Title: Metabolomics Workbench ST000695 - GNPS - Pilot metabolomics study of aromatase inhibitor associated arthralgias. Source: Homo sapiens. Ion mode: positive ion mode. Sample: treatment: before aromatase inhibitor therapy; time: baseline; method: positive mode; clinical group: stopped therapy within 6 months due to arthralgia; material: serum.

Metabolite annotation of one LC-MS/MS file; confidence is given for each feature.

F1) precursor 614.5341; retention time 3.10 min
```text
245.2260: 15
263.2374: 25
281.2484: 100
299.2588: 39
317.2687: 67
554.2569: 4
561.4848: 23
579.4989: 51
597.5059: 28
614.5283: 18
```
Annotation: Ion C36H72NO6+, likely [M+NH4]+ of C36H68O6; structure open. Confidence 0.90.
Assigned peaks: 245.2260 = C18H29+; 263.2374 = C18H31O+; 281.2484 = C18H33O2+; 299.2588 = C18H35O3+; 317.2687 = C18H37O4+; 579.4989 = C36H67O5+ loss of H2O + NH3

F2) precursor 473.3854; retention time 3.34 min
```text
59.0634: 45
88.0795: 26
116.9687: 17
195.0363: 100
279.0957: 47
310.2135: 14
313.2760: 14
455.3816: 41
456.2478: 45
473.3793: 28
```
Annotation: Unknown.

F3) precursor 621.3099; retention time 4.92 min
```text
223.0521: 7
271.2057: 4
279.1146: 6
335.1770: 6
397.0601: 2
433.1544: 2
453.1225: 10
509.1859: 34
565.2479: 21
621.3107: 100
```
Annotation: Ion C33H51O7P2+, likely [M+H]+ of C33H50O7P2; structure open. Confidence 0.94.
Assigned peaks: 223.0521 = C11H12O3P+; 271.2057 = C19H27O+; 397.0601 = C17H19O7P2+; 433.1544 = C19H31O7P2+; 453.1225 = C21H27O7P2+; 509.1859 = C25H35O7P2+; 565.2479 = C29H43O7P2+ loss of C4H8; 621.3107 = precursor
Structure candidates for C33H50O7P2 [M+H]+, most likely first: CC(C)(C)c1ccc(OP2OCC3(CO2)COP(=O)(Oc2ccc(C(C)(C)C)cc2C(C)(C)C)OC3)c(C(C)(C)C)c1 (0.30); CC(C)(C)c1ccc(OP2(=O)OCC3(CO2)COP(=O)(c2ccc(C(C)(C)C)cc2C(C)(C)C)OC3)c(C(C)(C)C)c1 (in silico) (0.04); something else (0.66)

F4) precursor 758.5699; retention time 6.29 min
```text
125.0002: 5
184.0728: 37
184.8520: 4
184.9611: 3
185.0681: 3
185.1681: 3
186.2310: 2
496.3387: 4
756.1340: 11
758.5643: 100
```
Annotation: [M+H]+ of PC 34:2, C42H80NO8P (rule-based lipid annotation).
Assigned peaks: 125.0002 = C2H6O4P+; 184.0728 = C5H15NO4P+; 496.3387 = C24H51NO7P+; 758.5643 = precursor

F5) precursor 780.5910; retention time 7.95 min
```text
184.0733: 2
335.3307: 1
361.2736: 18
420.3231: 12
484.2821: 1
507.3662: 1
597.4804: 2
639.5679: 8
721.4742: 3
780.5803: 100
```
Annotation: Ion formula C45H83NO7P+; adduct and structure open. Confidence 1.00.
Assigned peaks: 184.0733 = C5H15NO4P+; 335.3307 = C23H43O+; 361.2736 = C23H37O3+; 420.3231 = C22H47NO4P+; 484.2821 = C25H43NO6P+; 597.4804 = C38H63NO4+•
